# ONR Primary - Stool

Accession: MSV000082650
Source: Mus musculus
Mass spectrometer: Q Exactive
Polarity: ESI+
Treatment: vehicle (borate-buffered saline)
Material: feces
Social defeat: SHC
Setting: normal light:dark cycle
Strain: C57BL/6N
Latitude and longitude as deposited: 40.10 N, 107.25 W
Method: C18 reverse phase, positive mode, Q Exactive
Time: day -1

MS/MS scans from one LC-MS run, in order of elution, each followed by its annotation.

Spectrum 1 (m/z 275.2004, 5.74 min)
275.2004	1.00 (precursor)
133.1013	0.32 (C10H13+)
147.1169	0.30 (C11H15+)
161.1326	0.27 (C12H17+)
95.0856	0.23 (C7H11+)
121.1012	0.19 (C9H13+)
135.1168	0.18 (C10H15+)
119.0855	0.17 (C9H11+)
81.0701	0.16 (C6H9+)
107.0857	0.16 (C8H11+)
109.1012	0.15 (C8H13+)
93.0699	0.14 (C7H9+)
239.1791	0.14 (C18H23+)
257.1901	0.13 (C18H25O+)
215.1798	0.13 (C16H23+)
145.1012	0.11 (C11H13+)
105.0700	0.11 (C8H9+)
159.1167	0.09 (C12H15+)
175.1484	0.09 (C13H19+)
91.0543	0.08 (C7H7+)
193.1221	0.08 (C12H17O2+)
79.0545	0.07 (C6H7+)
Result: Composition C18H27O2+; not identified further.

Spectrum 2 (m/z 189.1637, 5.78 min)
189.1637	1.00 (precursor)
133.1011	0.39 (C10H13+)
119.0856	0.29 (C9H11+)
95.0854	0.25 (C7H11+)
147.1174	0.23 (C11H15+)
161.1331	0.20 (C12H17+)
105.0701	0.16 (C8H9+)
174.1040	0.14
107.0858	0.12 (C8H11+)
81.0702	0.11 (C6H9+)
93.0703	0.05 (C7H9+)
109.1013	0.04 (C8H13+)
148.0863	0.04
69.0703	0.04 (C5H9+)
149.0236	0.03
143.0852	0.03
161.0965	0.03
60.8940	0.03
52.0637	0.02
Result: Composition C14H21+; not identified further.

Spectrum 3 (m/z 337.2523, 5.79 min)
337.2528	1.00 (precursor)
319.2422	0.25 (C24H31+)
213.1639	0.16 (C16H21+)
121.1014	0.09 (C9H13+)
267.2108	0.09 (C20H27+)
223.1485	0.08 (C17H19+)
211.1483	0.08 (C16H19+)
159.1171	0.08 (C12H15+)
107.0856	0.07 (C8H11+)
157.1012	0.06 (C12H13+)
229.1592	0.06 (C16H21O+)
227.1438	0.06 (C16H19O+)
185.1327	0.06 (C14H17+)
119.0858	0.06 (C9H11+)
95.0857	0.05 (C7H11+)
81.0701	0.05 (C6H9+)
209.1322	0.05 (C16H17+)
225.1639	0.05 (C17H21+)
279.2098	0.05 (C21H27+)
241.1585	0.05 (C17H21O+)
109.1011	0.05 (C8H13+)
93.0699	0.04 (C7H9+)
Result: Composition C24H33O+; not identified further.

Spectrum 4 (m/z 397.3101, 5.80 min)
397.3100	1.00 (precursor)
159.1169	0.15 (C12H15+)
145.1018	0.14 (C11H13+)
109.1012	0.12 (C8H13+)
81.0703	0.10 (C6H9+)
133.1011	0.09 (C10H13+)
147.1171	0.09 (C11H15+)
187.1480	0.08 (C14H19+)
121.1016	0.08 (C9H13+)
199.1469	0.08
136.8607	0.07
91.9132	0.07
95.0856	0.07 (C7H11+)
93.0700	0.07 (C7H9+)
125.9088	0.06
126.8413	0.06
66.9010	0.05
74.9551	0.05
Result: Composition C27H41O2+; not identified further.
Chance of each structure: Calcitetrol, C=C1C(=CC=C2CCCC3(C)C2CCC3C(C)CCC(O)C(C)(C)O)CC(O)CC1O as [M+H-2H2O]+: 9%; C=C1CCC(O)CC1=CC=C1CCCC2(C)C1CCC2C(C)C=CC=C(C)CO as [M+H]+: 8%; C=C1CCC(O)CC1=CC=C1CCCC2(C)C1CCC2C(C)CC#CC(C)(C)O as [M+H]+: 5%; C=C1C(=CC=C2CCCC3(C)C2CCC3C(C)CC#CC(C)(C)O)CCCC1O as [M+H]+: 3%; 3beta,7alpha-Dihydroxy-5-cholestenoate, CC(CCCC(C)C1CCC2C3C(O)C=C4CC(O)CCC4(C)C3CCC12C)C(=O)O as [M+H-2H2O]+: 3%; other: 72%

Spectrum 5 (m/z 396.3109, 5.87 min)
85.0286	1.00 (C4H5O2+)
396.3112	0.46 (precursor)
60.0812	0.15 (C3H10N+)
69.0703	0.06 (C5H9+)
81.0701	0.05 (C6H9+)
55.0547	0.04
217.1953	0.03
144.1020	0.03
97.1012	0.03
95.0856	0.03
83.0857	0.03
109.1014	0.02
147.1169	0.01
161.1322	0.01
86.0318	0.01
67.0546	0.01
57.0338	0.01
93.0701	0.01
Result: Composition C23H42NO4+; not identified further.

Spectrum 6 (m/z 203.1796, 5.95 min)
203.1795	1.00 (precursor)
95.0856	0.40 (C7H11+)
147.1172	0.37 (C11H15+)
119.0856	0.27 (C9H11+)
107.0856	0.26 (C8H11+)
161.1324	0.23 (C12H17+)
105.0700	0.20 (C8H9+)
133.1013	0.19 (C10H13+)
109.1013	0.18 (C8H13+)
175.1479	0.09 (C13H19+)
93.0700	0.08 (C7H9+)
121.1016	0.08 (C9H13+)
111.9683	0.07
81.0699	0.06 (C6H9+)
157.1005	0.05
Result: Composition C15H23+; not identified further.

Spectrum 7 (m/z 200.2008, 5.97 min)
200.2010	1.00 (precursor)
88.0758	0.16 (C4H10NO+)
102.0914	0.11 (C5H12NO+)
57.0704	0.06 (C4H9+)
159.1176	0.03
74.0604	0.03 (C3H8NO+)
74.0967	0.03 (C4H12N+)
Result: Ion C12H26NO+, likely [M+H]+ of C12H25NO; structure open.
Chance of each structure for C12H25NO [M+H]+: Dodecanamide, CCCCCCCCCCCC(N)=O: 38%; N,N-Dimethyldecanamide, CCCCCCCCCC(=O)N(C)C: 6%; other: 56%

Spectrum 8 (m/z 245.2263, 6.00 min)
245.2268	1.00 (precursor)
147.1168	0.25 (C11H15+)
161.1331	0.23 (C12H17+)
133.1012	0.23 (C10H13+)
163.1484	0.17 (C12H19+)
95.0857	0.17 (C7H11+)
119.0857	0.17 (C9H11+)
121.1015	0.17 (C9H13+)
175.1481	0.16 (C13H19+)
81.0701	0.16 (C6H9+)
93.0700	0.15 (C7H9+)
135.1169	0.13 (C10H15+)
109.1015	0.13 (C8H13+)
107.0854	0.11 (C8H11+)
149.1328	0.11 (C11H17+)
91.0544	0.10 (C7H7+)
105.0700	0.10 (C8H9+)
189.1643	0.06 (C14H21+)
67.0547	0.05 (C5H7+)
57.0704	0.04 (C4H9+)
123.1170	0.04 (C9H15+)
220.0087	0.03
Result: Composition C18H29+; not identified further.

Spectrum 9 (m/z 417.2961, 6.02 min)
145.0609	1.00 (C5H9N2O3+)
106.0499	0.35 (C3H8NO3+)
116.0344	0.17 (C4H6NO3+)
312.2531	0.16 (C18H34NO3+)
237.2215	0.13 (C16H29O+)
381.2742	0.10 (C21H37N2O4+)
399.2827	0.08
60.0449	0.06 (C2H6NO+)
187.0718	0.03
383.2456	0.03
225.0642	0.03
332.8135	0.03
100.0392	0.02
71.0861	0.02
Result: Ion C21H41N2O6+, likely [M+H]+ of C21H40N2O6; structure open.
Chance of each structure for C21H40N2O6 [M+H]+: CCCCCCCCCCCCCC(O)CC(=O)NCC(=O)NC(CO)C(=O)O (in silico): 15%; CC(C)CCCCCCCCCCC(O)CC(=O)NCC(=O)NC(CO)C(=O)O (in silico): 6%; other: 79%

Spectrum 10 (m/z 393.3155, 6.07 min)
393.3148	1.00 (precursor)
109.1013	0.32 (C8H13+)
163.1482	0.28 (C12H19+)
121.1011	0.27 (C9H13+)
161.1333	0.25 (C12H17+)
145.1014	0.25 (C11H13+)
107.0856	0.24 (C8H11+)
375.3047	0.23 (C28H39+)
147.1169	0.22 (C11H15+)
253.1956	0.21 (C19H25+)
185.1327	0.21 (C14H17+)
95.0855	0.20 (C7H11+)
159.1170	0.20 (C12H15+)
293.2262	0.20 (C22H29+)
173.1327	0.20 (C13H17+)
105.0700	0.17 (C8H9+)
119.0857	0.17 (C9H11+)
123.1170	0.15 (C9H15+)
81.0702	0.14 (C6H9+)
149.1329	0.13 (C11H17+)
93.0701	0.13 (C7H9+)
267.2107	0.08 (C20H27+)
Result: Composition C28H41O+; not identified further.

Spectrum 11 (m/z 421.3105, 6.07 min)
421.3100	1.00 (precursor)
187.1485	0.71 (C14H19+)
185.1329	0.65 (C14H17+)
95.0855	0.44 (C7H11+)
121.1014	0.43 (C9H13+)
145.1013	0.42 (C11H13+)
119.0858	0.39 (C9H11+)
199.1487	0.37 (C15H19+)
189.1637	0.35 (C14H21+)
233.1546	0.33 (C15H21O2+)
173.1330	0.29 (C13H17+)
201.1640	0.29 (C15H21+)
175.1484	0.29 (C13H19+)
231.1385	0.29 (C15H19O2+)
133.1012	0.26 (C10H13+)
107.0855	0.26 (C8H11+)
161.1328	0.25 (C12H17+)
81.0700	0.21 (C6H9+)
229.1223	0.21 (C15H17O2+)
109.1014	0.21 (C8H13+)
135.1170	0.19 (C10H15+)
163.1487	0.18 (C12H19+)
Result: Composition C29H41O2+; not identified further.

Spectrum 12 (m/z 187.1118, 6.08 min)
145.1013	1.00 (C11H13+)
187.1121	0.60 (precursor)
159.1171	0.30 (C12H15+)
117.0700	0.20 (C9H9+)
131.0854	0.18 (C10H11+)
88.0217	0.18
119.0856	0.06 (C9H11+)
172.1248	0.05
105.0700	0.03
152.8660	0.03
93.9094	0.03
56.0572	0.03
Result: Tentative composition C13H15O+.
